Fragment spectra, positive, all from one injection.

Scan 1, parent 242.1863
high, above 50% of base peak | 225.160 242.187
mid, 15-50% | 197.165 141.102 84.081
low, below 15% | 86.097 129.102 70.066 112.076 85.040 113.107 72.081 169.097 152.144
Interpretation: C12H24N3O2+; most likely C12H23N3O2 as [M+H]+. No structure assigned. Estimated probability 0.74. Observed at 92 s.
Peak formulas, by exact mass: 242.187 precursor; 225.160 C12H21N2O2+ (loss of NH3); 197.165 C11H21N2O+ (loss of CH3NO); 169.097 C8H13N2O2+ (loss of C4H11N); 141.102 C7H13N2O+; 129.102 C6H13N2O+; 113.107 C6H13N2+; 112.076 C6H10NO+; 86.097 C5H12N+; 85.040 C3H5N2O+; 84.081 C5H10N+; 72.081 C4H10N+; 70.066 C4H8N+
Possible structures for C12H23N3O2 [M+H]+ (probability): 40% 3-(4-aminobutyl)-6-(2-methylpropyl)piperazine-2,5-dione, CC(C)CC1NC(=O)C(CCCCN)NC1=O; 10% 3-(4-aminobutyl)-6-[(2S)-butan-2-yl]piperazine-2,5-dione, CCC(C)C1NC(=O)C(CCCCN)NC1=O (in silico); 50% other

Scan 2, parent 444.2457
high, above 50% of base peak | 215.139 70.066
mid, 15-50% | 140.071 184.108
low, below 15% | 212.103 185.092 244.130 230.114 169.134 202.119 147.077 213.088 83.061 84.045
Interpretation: C19H34N5O7+; most likely C19H33N5O7 as [M+H]+. No structure assigned. Estimated probability 0.95. Observed at 94 s.
Peak formulas, by exact mass: 244.130 C10H18N3O4+; 230.114 C9H16N3O4+; 215.139 C10H19N2O3+; 212.103 C9H14N3O3+; 202.119 C8H16N3O3+; 185.092 C8H13N2O3+; 184.108 C8H14N3O2+; 169.134 C9H17N2O+; 140.071 C7H10NO2+; 70.066 C4H8N+
Possible structures for C19H33N5O7 [M+H]+ (probability): 11% CC(C)C(NC(=O)C1CCCN1C(=O)C(NC(=O)C(N)CCC(N)=O)C(C)O)C(=O)O (in silico); 89% other

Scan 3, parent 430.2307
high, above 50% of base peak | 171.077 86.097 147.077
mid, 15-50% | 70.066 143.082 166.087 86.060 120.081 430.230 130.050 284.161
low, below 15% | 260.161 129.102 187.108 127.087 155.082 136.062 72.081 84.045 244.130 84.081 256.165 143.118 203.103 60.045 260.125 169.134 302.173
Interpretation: C18H32N5O7+; most likely C18H31N5O7 as [M+H]+. No structure assigned. Estimated probability 0.99. Observed at 95 s.
Peak formulas, by exact mass: 430.230 precursor; 284.161 C13H22N3O4+; 260.161 C11H22N3O4+; 260.125 C10H18N3O5+; 256.165 C12H22N3O3+; 244.130 C10H18N3O4+; 203.103 C8H15N2O4+; 187.108 C8H15N2O3+; 171.077 C7H11N2O3+; 166.087 C9H12NO2+; 155.082 C7H11N2O2+; 147.077 C5H11N2O3+; 143.118 C7H15N2O+; 143.082 C6H11N2O2+; 136.062 C5H6N5+; 130.050 C5H8NO3+; 129.102 C6H13N2O+; 127.087 C6H11N2O+; 120.081 C8H10N+; 86.097 C5H12N+; 86.060 C4H8NO+; 84.081 C5H10N+; 84.045 C4H6NO+; 72.081 C4H10N+; 70.066 C4H8N+; 60.045 C2H6NO+

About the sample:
Source given for the study: 818|Bacteroides thetaiotaomicron
Instrument: Q Exactive
This injection: treatment: Tomato extract; extract: C18 SPE, methanol-water (1:1); time: 72 h; method: C18 reverse phase, positive mode, Q Exactive; medium: PSB
Title: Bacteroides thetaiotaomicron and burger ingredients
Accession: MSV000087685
